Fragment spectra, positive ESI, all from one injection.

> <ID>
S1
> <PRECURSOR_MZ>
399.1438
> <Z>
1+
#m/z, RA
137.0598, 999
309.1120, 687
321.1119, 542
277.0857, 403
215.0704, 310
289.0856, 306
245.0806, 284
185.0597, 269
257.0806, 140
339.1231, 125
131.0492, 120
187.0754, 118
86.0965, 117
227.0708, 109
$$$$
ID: Best formula C22H22O7 as [M+H]+; not identified further. Retention time: 4.7 min.

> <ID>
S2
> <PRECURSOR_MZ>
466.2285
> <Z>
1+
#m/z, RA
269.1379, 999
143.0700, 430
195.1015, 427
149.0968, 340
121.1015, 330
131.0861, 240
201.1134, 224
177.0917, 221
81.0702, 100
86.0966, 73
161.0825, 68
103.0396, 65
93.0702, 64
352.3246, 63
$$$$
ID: Likely formula C20H32O11 ([M+NH4]+, ion C20H36NO11+). Retention time: 4.8 min.

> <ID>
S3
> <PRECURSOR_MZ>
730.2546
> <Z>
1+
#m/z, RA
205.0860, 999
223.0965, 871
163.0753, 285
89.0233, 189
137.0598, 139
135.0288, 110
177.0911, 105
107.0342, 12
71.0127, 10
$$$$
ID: Ion formula probably C32H44NO18+. Retention time: 4.8 min.

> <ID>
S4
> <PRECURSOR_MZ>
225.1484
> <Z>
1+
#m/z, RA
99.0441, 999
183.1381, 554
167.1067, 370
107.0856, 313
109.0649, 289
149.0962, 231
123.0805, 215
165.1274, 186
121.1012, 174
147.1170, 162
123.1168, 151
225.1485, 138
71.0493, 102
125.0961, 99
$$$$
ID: The ion is C13H21O3+. Retention time: 4.7 min.

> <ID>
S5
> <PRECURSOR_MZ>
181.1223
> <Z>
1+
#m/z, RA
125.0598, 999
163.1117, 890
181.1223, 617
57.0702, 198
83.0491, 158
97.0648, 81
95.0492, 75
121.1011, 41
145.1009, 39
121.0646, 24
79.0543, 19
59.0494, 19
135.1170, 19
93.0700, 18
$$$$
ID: Likely formula C11H16O2 ([M+H]+, ion C11H17O2+). Retention time: 4.7 min.
Ranked candidates for C11H16O2 [M+H]+: 10% 3-methyl-1-(7-oxabicyclo[2.2.1]heptan-2-yl)but-2-en-1-one, CC(C)=CC(=O)C1CC2CCC1O2; 6% 2,2-dimethyl-5,6,7,8-tetrahydro-3H-chromen-4-one, CC1(C)CC(=O)C2=C(CCCC2)O1; 3% CC(C)=CC(=O)CC1CCCC1=O (in silico); 81% none of these

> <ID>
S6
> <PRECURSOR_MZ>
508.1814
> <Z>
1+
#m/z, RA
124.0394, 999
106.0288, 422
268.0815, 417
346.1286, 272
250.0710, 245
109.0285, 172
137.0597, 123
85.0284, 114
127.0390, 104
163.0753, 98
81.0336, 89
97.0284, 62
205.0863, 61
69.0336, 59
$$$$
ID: The ion is C24H30NO11+. Retention time: 4.7 min.

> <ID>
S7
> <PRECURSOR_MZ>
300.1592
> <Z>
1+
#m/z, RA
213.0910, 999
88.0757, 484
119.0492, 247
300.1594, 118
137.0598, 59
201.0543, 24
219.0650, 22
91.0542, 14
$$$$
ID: Likely formula C18H21NO3 ([M+H]+, ion C18H22NO3+). Retention time: 4.7 min.

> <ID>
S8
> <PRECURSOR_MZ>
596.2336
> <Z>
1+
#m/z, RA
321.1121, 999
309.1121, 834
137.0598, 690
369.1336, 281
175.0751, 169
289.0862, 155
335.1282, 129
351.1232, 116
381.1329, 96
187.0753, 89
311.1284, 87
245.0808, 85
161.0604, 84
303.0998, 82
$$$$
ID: Likely formula C28H34O13 ([M+NH4]+, ion C28H38NO13+). Retention time: 4.7 min.

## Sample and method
Source: Arabidopsis thaliana
Instrument: Q Exactive
Genotype: tt4-2 mutant expressing kava SPS1
Dataset: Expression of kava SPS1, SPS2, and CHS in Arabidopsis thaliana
